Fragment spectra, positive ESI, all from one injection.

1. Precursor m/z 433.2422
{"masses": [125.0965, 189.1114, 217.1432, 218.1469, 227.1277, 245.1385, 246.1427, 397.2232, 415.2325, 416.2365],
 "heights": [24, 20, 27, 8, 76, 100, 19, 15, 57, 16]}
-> Ion formula probably C21H37O9+. tR 4.3 min.
Peak assignments: m/z 125.0965 C8H13O+; m/z 189.1114 C9H17O4+; m/z 217.1432 C11H21O4+; m/z 227.1277 C12H19O4+; m/z 245.1385 C12H21O5+; m/z 397.2232 C21H33O7+ (2 H2O lost); m/z 415.2325 C21H35O8+ (H2O lost)

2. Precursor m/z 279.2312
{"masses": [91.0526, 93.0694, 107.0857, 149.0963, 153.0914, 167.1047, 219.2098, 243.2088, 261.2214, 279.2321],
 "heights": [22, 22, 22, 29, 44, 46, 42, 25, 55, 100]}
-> Composition C18H31O2+; not identified further. Likely class: Fatty Acyls. tR 6.3 min.
Peak assignments: m/z 91.0526 C7H7+; m/z 93.0694 C7H9+; m/z 107.0857 C8H11+; m/z 149.0963 C10H13O+; m/z 153.0914 C9H13O2+; m/z 219.2098 C16H27+ (C2H4O2 lost); m/z 243.2088 C18H27+ (2 H2O lost); m/z 261.2214 C18H29O+ (H2O lost); m/z 279.2321 precursor

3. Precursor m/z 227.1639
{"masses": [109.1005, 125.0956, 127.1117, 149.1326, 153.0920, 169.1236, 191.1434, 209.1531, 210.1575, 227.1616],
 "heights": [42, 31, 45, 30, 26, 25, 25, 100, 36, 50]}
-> Composition C13H23O3+; not identified further. tR 3.0 min.
Peak assignments: m/z 109.1005 C8H13+; m/z 125.0956 C8H13O+; m/z 127.1117 C8H15O+; m/z 149.1326 C11H17+ (C2H6O3 lost); m/z 153.0920 C9H13O2+ (C4H10O lost); m/z 169.1236 C10H17O2+ (C3H6O lost); m/z 191.1434 C13H19O+ (2 H2O lost); m/z 209.1531 C13H21O2+ (H2O lost); m/z 227.1616 precursor

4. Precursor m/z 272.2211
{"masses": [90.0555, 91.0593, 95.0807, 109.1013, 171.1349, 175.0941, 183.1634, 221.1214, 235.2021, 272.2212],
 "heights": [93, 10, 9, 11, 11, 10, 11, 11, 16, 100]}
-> Composition C15H30NO3+; not identified further. Likely class: Carboxylic acids and derivatives. tR 5.8 min.
Peak assignments: m/z 90.0555 C3H8NO2+; m/z 109.1013 C8H13+; m/z 272.2212 precursor

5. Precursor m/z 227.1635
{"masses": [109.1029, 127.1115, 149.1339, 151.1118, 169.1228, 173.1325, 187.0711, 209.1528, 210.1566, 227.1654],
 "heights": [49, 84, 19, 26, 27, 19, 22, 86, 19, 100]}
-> Composition C13H23O3+; not identified further. tR 2.9 min.
Peak assignments: m/z 109.1029 C8H13+; m/z 127.1115 C8H15O+; m/z 149.1339 C11H17+ (C2H6O3 lost); m/z 151.1118 C10H15O+ (C3H8O2 lost); m/z 169.1228 C10H17O2+ (C3H6O lost); m/z 173.1325 C13H17+ (3 H2O lost); m/z 209.1528 C13H21O2+ (H2O lost); m/z 227.1654 precursor

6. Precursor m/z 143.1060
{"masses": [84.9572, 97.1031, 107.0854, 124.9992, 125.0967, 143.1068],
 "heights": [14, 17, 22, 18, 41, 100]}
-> Likely formula C8H14O2 ([M+H]+, ion C8H15O2+). tR 1.5 min.
Candidates for C8H14O2 [M+H]+, with the chance of each: CCCC1CCCC(=O)O1 0.25; 5,5-dimethyloxepan-2-one, CC1(C)CCOC(=O)CC1 0.08; gamma-Octanolactone, CCCCC1CCC(=O)O1 0.08; none of these 0.59
Peak assignments: m/z 97.1031 C7H13+ (CH2O2 lost); m/z 107.0854 C8H11+ (2 H2O lost); m/z 125.0967 C8H13O+ (H2O lost); m/z 143.1068 precursor

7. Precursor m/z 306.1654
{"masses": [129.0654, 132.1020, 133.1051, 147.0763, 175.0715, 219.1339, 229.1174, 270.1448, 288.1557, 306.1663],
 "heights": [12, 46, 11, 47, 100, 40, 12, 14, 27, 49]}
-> Likely formula C12H23N3O6 ([M+H]+, ion C12H24N3O6+). tR 0.8 min.
Candidates for C12H23N3O6 [M+H]+, with the chance of each: Ser-Ser-Leu, CC(C)CC(NC(=O)C(CO)NC(=O)C(N)CO)C(=O)O 0.30; Ser-Ser-Ile, CCC(C)C(NC(=O)C(CO)NC(=O)C(N)CO)C(=O)O 0.11; none of these 0.59
Peak assignments: m/z 129.0654 C5H9N2O2+; m/z 132.1020 C6H14NO2+; m/z 147.0763 C5H11N2O3+; m/z 175.0715 C6H11N2O4+; m/z 219.1339 C9H19N2O4+ (C3H5NO2 lost); m/z 229.1174 C10H17N2O4+ (C2H7NO2 lost); m/z 270.1448 C12H20N3O4+ (2 H2O lost); m/z 288.1557 C12H22N3O5+ (H2O lost); m/z 306.1663 precursor

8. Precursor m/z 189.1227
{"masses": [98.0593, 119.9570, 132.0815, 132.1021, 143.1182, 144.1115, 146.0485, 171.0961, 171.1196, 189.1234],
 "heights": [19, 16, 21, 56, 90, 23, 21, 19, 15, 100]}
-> Likely formula C8H16N2O3 ([M+H]+, ion C8H17N2O3+). Likely class: Carboxylic acids and derivatives. tR 0.8 min.
Candidates for C8H16N2O3 [M+H]+, with the chance of each: Gly-Leu, CC(C)CC(NC(=O)CN)C(=O)O 0.30; Gly-Ile, CCC(C)C(NC(=O)CN)C(=O)O 0.10; H-Gly-NLE-OH, CCCCC(NC(=O)CN)C(=O)O 0.04; none of these 0.56
Peak assignments: m/z 98.0593 C5H8NO+ (C3H9NO2 lost); m/z 132.1021 C6H14NO2+ (C2H3NO lost); m/z 143.1182 C7H15N2O+ (CH2O2 lost); m/z 189.1234 precursor

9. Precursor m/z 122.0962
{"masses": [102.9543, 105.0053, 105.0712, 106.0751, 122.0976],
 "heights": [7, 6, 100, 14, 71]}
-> Composition C8H12N+; not identified further. tR 0.8 min.
Peak assignments: m/z 105.0712 C8H9+ (NH3 lost); m/z 122.0976 precursor

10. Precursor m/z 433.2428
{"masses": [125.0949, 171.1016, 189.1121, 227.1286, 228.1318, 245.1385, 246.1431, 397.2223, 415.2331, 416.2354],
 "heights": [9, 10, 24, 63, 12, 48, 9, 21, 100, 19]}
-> Ion formula probably C21H37O9+. tR 4.3 min.
Peak assignments: m/z 125.0949 C8H13O+; m/z 171.1016 C9H15O3+; m/z 189.1121 C9H17O4+; m/z 227.1286 C12H19O4+; m/z 245.1385 C12H21O5+; m/z 397.2223 C21H33O7+ (2 H2O lost); m/z 415.2331 C21H35O8+ (H2O lost)

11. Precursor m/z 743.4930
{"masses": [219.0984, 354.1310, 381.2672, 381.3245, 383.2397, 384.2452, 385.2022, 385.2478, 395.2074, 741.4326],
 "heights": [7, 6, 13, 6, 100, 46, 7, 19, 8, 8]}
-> Not annotated. tR 5.1 min.

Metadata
Species: Homo sapiens
Acquired on: maXis
Time: Week 8
Clinical group: healthy
Method: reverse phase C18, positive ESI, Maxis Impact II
Material: skin swab, chest
Study: Lululemon clothes study
